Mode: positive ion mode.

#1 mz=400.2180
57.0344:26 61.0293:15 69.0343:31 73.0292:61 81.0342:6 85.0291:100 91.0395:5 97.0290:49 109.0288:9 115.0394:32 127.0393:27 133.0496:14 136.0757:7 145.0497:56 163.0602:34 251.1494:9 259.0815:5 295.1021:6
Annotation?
C16H34NO10+; most likely C16H30O10 as [M+NH4]+. No structure assigned. Class: Fatty Acyls. CE 27.5.
Candidates for C16H30O10 [M+NH4]+, with the chance of each: CC(C)CCOC1OC(COC2OCC(O)C(O)C2O)C(O)C(O)C1O 10%; CCCCCOC1OC(COC2OCC(O)C(O)C2O)C(O)C(O)C1O (in silico) 8%; other 82%
Peaks: m/z 57.0344 C3H5O+; m/z 61.0293 C2H5O2+; m/z 69.0343 C4H5O+; m/z 73.0292 C3H5O2+; m/z 81.0342 C5H5O+; m/z 85.0291 C4H5O2+; m/z 91.0395 C3H7O3+; m/z 97.0290 C5H5O2+; m/z 109.0288 C6H5O2+; m/z 115.0394 C5H7O3+; m/z 127.0393 C6H7O3+; m/z 133.0496 C5H9O4+; m/z 145.0497 C6H9O4+; m/z 163.0602 C6H11O5+; m/z 251.1494 C11H23O6+

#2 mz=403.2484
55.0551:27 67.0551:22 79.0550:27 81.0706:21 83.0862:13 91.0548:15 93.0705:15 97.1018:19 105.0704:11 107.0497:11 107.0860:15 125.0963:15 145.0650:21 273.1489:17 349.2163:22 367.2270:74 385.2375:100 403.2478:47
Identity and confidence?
The ion is C24H35O5+. CE 27.5.
Peaks: m/z 55.0551 C4H7+; m/z 67.0551 C5H7+; m/z 79.0550 C6H7+; m/z 81.0706 C6H9+; m/z 83.0862 C6H11+; m/z 91.0548 C7H7+; m/z 93.0705 C7H9+; m/z 97.1018 C7H13+; m/z 105.0704 C8H9+; m/z 107.0497 C7H7O+; m/z 107.0860 C8H11+; m/z 125.0963 C8H13O+; m/z 145.0650 C10H9O+; m/z 273.1489 C17H21O3+; m/z 349.2163 C24H29O2+ (3 H2O lost); m/z 367.2270 C24H31O3+ (2 H2O lost); m/z 385.2375 C24H33O4+ (H2O lost); m/z 403.2478 precursor

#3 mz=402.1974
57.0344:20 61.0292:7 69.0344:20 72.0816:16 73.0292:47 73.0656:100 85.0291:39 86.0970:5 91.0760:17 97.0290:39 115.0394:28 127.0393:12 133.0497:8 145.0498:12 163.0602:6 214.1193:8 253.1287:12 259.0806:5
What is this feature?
C15H32NO11+; most likely C15H28O11 as [M+NH4]+. No structure assigned. CE 27.5.
Peaks: m/z 57.0344 C3H5O+; m/z 61.0292 C2H5O2+; m/z 69.0344 C4H5O+; m/z 73.0292 C3H5O2+; m/z 73.0656 C4H9O+; m/z 85.0291 C4H5O2+; m/z 91.0760 C4H11O2+; m/z 97.0290 C5H5O2+; m/z 115.0394 C5H7O3+; m/z 127.0393 C6H7O3+; m/z 133.0497 C5H9O4+; m/z 145.0498 C6H9O4+; m/z 163.0602 C6H11O5+; m/z 253.1287 C10H21O7+

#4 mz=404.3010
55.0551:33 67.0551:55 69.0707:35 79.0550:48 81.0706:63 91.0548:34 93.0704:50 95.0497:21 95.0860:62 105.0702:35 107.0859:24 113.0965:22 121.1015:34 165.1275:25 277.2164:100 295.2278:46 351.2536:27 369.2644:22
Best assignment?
C21H42NO6+; most likely C21H38O6 as [M+NH4]+. No structure assigned. CE 27.5.
Peaks: m/z 55.0551 C4H7+; m/z 67.0551 C5H7+; m/z 69.0707 C5H9+; m/z 79.0550 C6H7+; m/z 81.0706 C6H9+; m/z 91.0548 C7H7+; m/z 93.0704 C7H9+; m/z 95.0497 C6H7O+; m/z 95.0860 C7H11+; m/z 105.0702 C8H9+; m/z 107.0859 C8H11+; m/z 113.0965 C7H13O+; m/z 121.1015 C9H13+; m/z 165.1275 C11H17O+; m/z 277.2164 C18H29O2+; m/z 295.2278 C18H31O3+; m/z 351.2536 C21H35O4+ (2 H2O + NH3 lost); m/z 369.2644 C21H37O5+ (H2O + NH3 lost)

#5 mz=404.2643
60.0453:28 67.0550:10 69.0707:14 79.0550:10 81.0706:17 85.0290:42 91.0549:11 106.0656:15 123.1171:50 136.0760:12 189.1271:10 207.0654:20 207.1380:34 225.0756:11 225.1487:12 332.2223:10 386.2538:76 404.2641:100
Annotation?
Tentative composition C20H38NO7+. CE 27.5.
Peaks: m/z 60.0453 C2H6NO+; m/z 67.0550 C5H7+; m/z 69.0707 C5H9+; m/z 79.0550 C6H7+; m/z 81.0706 C6H9+; m/z 85.0290 C4H5O2+; m/z 91.0549 C7H7+; m/z 106.0656 C7H8N+; m/z 123.1171 C9H15+; m/z 136.0760 C8H10NO+; m/z 189.1271 C13H17O+; m/z 207.0654 C11H11O4+; m/z 207.1380 C13H19O2+; m/z 225.1487 C13H21O3+; m/z 332.2223 C20H30NO3+ (H8O4 lost); m/z 386.2538 C20H36NO6+ (H2O lost); m/z 404.2641 precursor

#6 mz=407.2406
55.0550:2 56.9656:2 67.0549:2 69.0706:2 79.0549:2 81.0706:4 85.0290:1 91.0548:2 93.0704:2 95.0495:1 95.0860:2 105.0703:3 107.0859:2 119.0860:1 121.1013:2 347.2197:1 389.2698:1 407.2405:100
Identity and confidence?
C21H36NaO6+; most likely C21H36O6 as [M+Na]+. No structure assigned. CE 27.5.
Candidates for C21H36O6 [M+Na]+, with the chance of each: CCCCCC(=O)OC1C=C(CO)C(O)(CO)C2(C)C(O)CCC(C)(C)C12 7%; CCC=CCC(O)C(OC(C)=O)C(O)C=CCCCCCCCC(=O)OC 5%; other 88%
Peaks: m/z 55.0550 C4H7+; m/z 67.0549 C5H7+; m/z 69.0706 C5H9+; m/z 79.0549 C6H7+; m/z 81.0706 C6H9+; m/z 85.0290 C4H5O2+; m/z 91.0548 C7H7+; m/z 93.0704 C7H9+; m/z 95.0495 C6H7O+; m/z 95.0860 C7H11+; m/z 105.0703 C8H9+; m/z 107.0859 C8H11+; m/z 119.0860 C9H11+; m/z 121.1013 C9H13+; m/z 347.2197 C19H32NaO4+ (C2H4O2 lost); m/z 407.2405 precursor

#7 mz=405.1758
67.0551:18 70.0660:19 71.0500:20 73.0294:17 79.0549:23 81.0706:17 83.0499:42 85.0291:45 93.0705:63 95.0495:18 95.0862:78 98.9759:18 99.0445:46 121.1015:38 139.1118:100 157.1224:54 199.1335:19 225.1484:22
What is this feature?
Best formula C18H28O10 as [M+H]+; not identified further. CE 27.5.
Peaks: m/z 67.0551 C5H7+; m/z 71.0500 C4H7O+; m/z 73.0294 C3H5O2+; m/z 79.0549 C6H7+; m/z 81.0706 C6H9+; m/z 83.0499 C5H7O+; m/z 85.0291 C4H5O2+; m/z 93.0705 C7H9+; m/z 95.0495 C6H7O+; m/z 95.0862 C7H11+; m/z 99.0445 C5H7O2+; m/z 121.1015 C9H13+; m/z 139.1118 C9H15O+; m/z 157.1224 C9H17O2+; m/z 199.1335 C11H19O3+; m/z 225.1484 C13H21O3+

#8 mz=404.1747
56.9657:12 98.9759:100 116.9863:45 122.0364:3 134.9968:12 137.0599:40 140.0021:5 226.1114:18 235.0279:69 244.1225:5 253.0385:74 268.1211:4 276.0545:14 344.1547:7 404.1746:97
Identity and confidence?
Unknown. CE 27.5.

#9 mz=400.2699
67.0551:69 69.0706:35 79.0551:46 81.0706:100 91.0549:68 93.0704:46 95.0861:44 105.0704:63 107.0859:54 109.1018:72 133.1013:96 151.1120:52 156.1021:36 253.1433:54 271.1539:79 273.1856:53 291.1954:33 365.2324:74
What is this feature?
The ion is C21H38NO6+. CE 27.5.
Peaks: m/z 67.0551 C5H7+; m/z 69.0706 C5H9+; m/z 79.0551 C6H7+; m/z 81.0706 C6H9+; m/z 91.0549 C7H7+; m/z 93.0704 C7H9+; m/z 95.0861 C7H11+; m/z 105.0704 C8H9+; m/z 107.0859 C8H11+; m/z 109.1018 C8H13+; m/z 133.1013 C10H13+; m/z 151.1120 C10H15O+; m/z 156.1021 C8H14NO2+; m/z 253.1433 C14H21O4+; m/z 271.1539 C14H23O5+; m/z 273.1856 C18H25O2+; m/z 291.1954 C18H27O3+; m/z 365.2324 C21H33O5+ (H2O + NH3 lost)

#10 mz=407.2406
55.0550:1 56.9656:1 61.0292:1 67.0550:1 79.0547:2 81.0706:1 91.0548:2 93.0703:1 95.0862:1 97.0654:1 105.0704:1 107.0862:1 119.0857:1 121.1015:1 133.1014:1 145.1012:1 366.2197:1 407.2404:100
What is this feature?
C21H36NaO6+; most likely C21H36O6 as [M+Na]+. No structure assigned. CE 27.5.
Candidates for C21H36O6 [M+Na]+, with the chance of each: CCCCCC(=O)OC1C=C(CO)C(O)(CO)C2(C)C(O)CCC(C)(C)C12 8%; COC1CC(CC2C(=O)OCC2CC2CCC(OC)C(OC)C2)CCC1O 4%; other 88%
Peaks: m/z 55.0550 C4H7+; m/z 61.0292 C2H5O2+; m/z 67.0550 C5H7+; m/z 79.0547 C6H7+; m/z 81.0706 C6H9+; m/z 91.0548 C7H7+; m/z 93.0703 C7H9+; m/z 95.0862 C7H11+; m/z 97.0654 C6H9O+; m/z 105.0704 C8H9+; m/z 107.0862 C8H11+; m/z 119.0857 C9H11+; m/z 121.1015 C9H13+; m/z 133.1014 C10H13+; m/z 145.1012 C11H13+; m/z 407.2404 precursor

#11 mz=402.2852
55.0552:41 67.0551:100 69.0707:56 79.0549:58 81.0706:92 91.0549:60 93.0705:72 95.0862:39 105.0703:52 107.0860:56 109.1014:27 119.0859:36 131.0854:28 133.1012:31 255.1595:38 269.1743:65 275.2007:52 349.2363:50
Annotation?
C21H40NO6+; most likely C21H36O6 as [M+NH4]+. No structure assigned. CE 27.5.
Peaks: m/z 55.0552 C4H7+; m/z 67.0551 C5H7+; m/z 69.0707 C5H9+; m/z 79.0549 C6H7+; m/z 81.0706 C6H9+; m/z 91.0549 C7H7+; m/z 93.0705 C7H9+; m/z 95.0862 C7H11+; m/z 105.0703 C8H9+; m/z 107.0860 C8H11+; m/z 109.1014 C8H13+; m/z 119.0859 C9H11+; m/z 131.0854 C10H11+; m/z 133.1012 C10H13+; m/z 255.1595 C14H23O4+; m/z 275.2007 C18H27O2+

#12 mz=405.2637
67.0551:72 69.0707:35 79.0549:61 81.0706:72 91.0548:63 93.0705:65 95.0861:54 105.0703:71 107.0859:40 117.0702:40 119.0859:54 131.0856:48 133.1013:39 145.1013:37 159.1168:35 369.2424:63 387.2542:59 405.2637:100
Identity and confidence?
The ion is C24H37O5+. CE 27.5.
Peaks: m/z 67.0551 C5H7+; m/z 69.0707 C5H9+; m/z 79.0549 C6H7+; m/z 81.0706 C6H9+; m/z 91.0548 C7H7+; m/z 93.0705 C7H9+; m/z 95.0861 C7H11+; m/z 105.0703 C8H9+; m/z 107.0859 C8H11+; m/z 117.0702 C9H9+; m/z 119.0859 C9H11+; m/z 131.0856 C10H11+; m/z 133.1013 C10H13+; m/z 145.1013 C11H13+; m/z 159.1168 C12H15+; m/z 369.2424 C24H33O3+ (2 H2O lost); m/z 387.2542 C24H35O4+ (H2O lost); m/z 405.2637 precursor

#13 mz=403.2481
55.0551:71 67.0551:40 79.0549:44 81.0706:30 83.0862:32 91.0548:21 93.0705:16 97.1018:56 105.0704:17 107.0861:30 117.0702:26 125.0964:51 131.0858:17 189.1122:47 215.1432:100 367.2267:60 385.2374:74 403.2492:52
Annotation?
The ion is C24H35O5+. CE 27.5.
Peaks: m/z 55.0551 C4H7+; m/z 67.0551 C5H7+; m/z 79.0549 C6H7+; m/z 81.0706 C6H9+; m/z 83.0862 C6H11+; m/z 91.0548 C7H7+; m/z 93.0705 C7H9+; m/z 97.1018 C7H13+; m/z 105.0704 C8H9+; m/z 107.0861 C8H11+; m/z 117.0702 C9H9+; m/z 125.0964 C8H13O+; m/z 131.0858 C10H11+; m/z 189.1122 C9H17O4+; m/z 215.1432 C15H19O+; m/z 385.2374 C24H33O4+ (H2O lost); m/z 403.2492 precursor

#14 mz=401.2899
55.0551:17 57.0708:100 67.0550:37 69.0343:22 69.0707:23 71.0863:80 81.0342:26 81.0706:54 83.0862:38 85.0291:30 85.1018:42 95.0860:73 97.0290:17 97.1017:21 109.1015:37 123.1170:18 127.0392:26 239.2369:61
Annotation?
The ion is C22H41O6+. CE 27.5.
Peaks: m/z 55.0551 C4H7+; m/z 57.0708 C4H9+; m/z 67.0550 C5H7+; m/z 69.0343 C4H5O+; m/z 69.0707 C5H9+; m/z 71.0863 C5H11+; m/z 81.0342 C5H5O+; m/z 81.0706 C6H9+; m/z 83.0862 C6H11+; m/z 85.0291 C4H5O2+; m/z 85.1018 C6H13+; m/z 95.0860 C7H11+; m/z 97.0290 C5H5O2+; m/z 97.1017 C7H13+; m/z 109.1015 C8H13+; m/z 123.1170 C9H15+; m/z 127.0392 C6H7O3+; m/z 239.2369 C16H31O+

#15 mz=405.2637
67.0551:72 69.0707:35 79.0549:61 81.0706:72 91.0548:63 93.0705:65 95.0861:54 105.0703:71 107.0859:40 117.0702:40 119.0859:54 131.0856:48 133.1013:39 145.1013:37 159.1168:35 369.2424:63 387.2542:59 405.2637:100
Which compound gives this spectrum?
The ion is C24H37O5+. CE 27.5.
Peaks: m/z 67.0551 C5H7+; m/z 69.0707 C5H9+; m/z 79.0549 C6H7+; m/z 81.0706 C6H9+; m/z 91.0548 C7H7+; m/z 93.0705 C7H9+; m/z 95.0861 C7H11+; m/z 105.0703 C8H9+; m/z 107.0859 C8H11+; m/z 117.0702 C9H9+; m/z 119.0859 C9H11+; m/z 131.0856 C10H11+; m/z 133.1013 C10H13+; m/z 145.1013 C11H13+; m/z 159.1168 C12H15+; m/z 369.2424 C24H33O3+ (2 H2O lost); m/z 387.2542 C24H35O4+ (H2O lost); m/z 405.2637 precursor

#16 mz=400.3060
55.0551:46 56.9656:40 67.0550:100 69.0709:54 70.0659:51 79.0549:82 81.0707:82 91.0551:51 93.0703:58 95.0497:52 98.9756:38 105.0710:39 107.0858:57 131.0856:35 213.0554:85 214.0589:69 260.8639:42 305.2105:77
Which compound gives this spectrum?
The ion is C22H42NO5+. Class: Fatty Acyls. CE 27.5.
Peaks: m/z 55.0551 C4H7+; m/z 67.0550 C5H7+; m/z 69.0709 C5H9+; m/z 79.0549 C6H7+; m/z 81.0707 C6H9+; m/z 91.0551 C7H7+; m/z 93.0703 C7H9+; m/z 95.0497 C6H7O+; m/z 105.0710 C8H9+; m/z 107.0858 C8H11+; m/z 131.0856 C10H11+

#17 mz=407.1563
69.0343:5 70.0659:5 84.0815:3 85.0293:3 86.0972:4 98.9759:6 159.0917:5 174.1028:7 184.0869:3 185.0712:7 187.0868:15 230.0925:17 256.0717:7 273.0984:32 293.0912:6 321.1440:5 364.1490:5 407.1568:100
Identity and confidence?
C18H23N4O7+; most likely C18H22N4O7 as [M+H]+. No structure assigned. Class: Pteridines and derivatives. CE 27.5.
Peaks: m/z 69.0343 C4H5O+; m/z 70.0659 C4H8N+; m/z 84.0815 C5H10N+; m/z 85.0293 C4H5O2+; m/z 86.0972 C5H12N+; m/z 159.0917 C10H11N2+; m/z 174.1028 C10H12N3+; m/z 184.0869 C11H10N3+; m/z 185.0712 C11H9N2O+; m/z 187.0868 C11H11N2O+; m/z 230.0925 C12H12N3O2+; m/z 256.0717 C13H10N3O3+; m/z 293.0912 C14H15NO6+•; m/z 407.1568 precursor

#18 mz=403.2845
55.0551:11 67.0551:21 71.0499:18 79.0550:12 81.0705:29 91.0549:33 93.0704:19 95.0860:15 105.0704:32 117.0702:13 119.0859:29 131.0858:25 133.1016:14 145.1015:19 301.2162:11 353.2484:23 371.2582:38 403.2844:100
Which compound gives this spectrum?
The ion is C25H39O4+. CE 27.5.
Peaks: m/z 55.0551 C4H7+; m/z 67.0551 C5H7+; m/z 71.0499 C4H7O+; m/z 79.0550 C6H7+; m/z 81.0705 C6H9+; m/z 91.0549 C7H7+; m/z 93.0704 C7H9+; m/z 95.0860 C7H11+; m/z 105.0704 C8H9+; m/z 117.0702 C9H9+; m/z 119.0859 C9H11+; m/z 131.0858 C10H11+; m/z 133.1016 C10H13+; m/z 145.1015 C11H13+; m/z 301.2162 C20H29O2+; m/z 353.2484 C24H33O2+ (CH6O2 lost); m/z 371.2582 C24H35O3+ (CH4O lost); m/z 403.2844 precursor

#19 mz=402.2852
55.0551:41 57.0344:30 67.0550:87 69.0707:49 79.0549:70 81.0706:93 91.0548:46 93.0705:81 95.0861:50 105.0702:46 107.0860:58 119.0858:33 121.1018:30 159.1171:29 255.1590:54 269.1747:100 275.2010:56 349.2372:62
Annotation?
C21H40NO6+; most likely C21H36O6 as [M+NH4]+. No structure assigned. CE 27.5.
Peaks: m/z 55.0551 C4H7+; m/z 57.0344 C3H5O+; m/z 67.0550 C5H7+; m/z 69.0707 C5H9+; m/z 79.0549 C6H7+; m/z 81.0706 C6H9+; m/z 91.0548 C7H7+; m/z 93.0705 C7H9+; m/z 95.0861 C7H11+; m/z 105.0702 C8H9+; m/z 107.0860 C8H11+; m/z 119.0858 C9H11+; m/z 121.1018 C9H13+; m/z 159.1171 C12H15+; m/z 255.1590 C14H23O4+; m/z 269.1747 C15H25O4+; m/z 275.2010 C18H27O2+

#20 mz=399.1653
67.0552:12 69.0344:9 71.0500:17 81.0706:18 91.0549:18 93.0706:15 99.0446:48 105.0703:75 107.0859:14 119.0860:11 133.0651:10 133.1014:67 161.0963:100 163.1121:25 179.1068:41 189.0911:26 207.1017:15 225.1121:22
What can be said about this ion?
C19H27O9+; most likely C19H26O9 as [M+H]+. No structure assigned. CE 27.5.
Peaks: m/z 67.0552 C5H7+; m/z 69.0344 C4H5O+; m/z 71.0500 C4H7O+; m/z 81.0706 C6H9+; m/z 91.0549 C7H7+; m/z 93.0706 C7H9+; m/z 99.0446 C5H7O2+; m/z 105.0703 C8H9+; m/z 107.0859 C8H11+; m/z 119.0860 C9H11+; m/z 133.0651 C9H9O+; m/z 133.1014 C10H13+; m/z 161.0963 C11H13O+; m/z 163.1121 C11H15O+; m/z 179.1068 C11H15O2+; m/z 189.0911 C12H13O2+; m/z 207.1017 C12H15O3+; m/z 225.1121 C12H17O4+

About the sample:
Study organism: Broussonetia papyrifera
MS platform: Q Exactive
Project: Reference metabolome of Broussonetia papyrifera, several tissues, redundant spectra removed
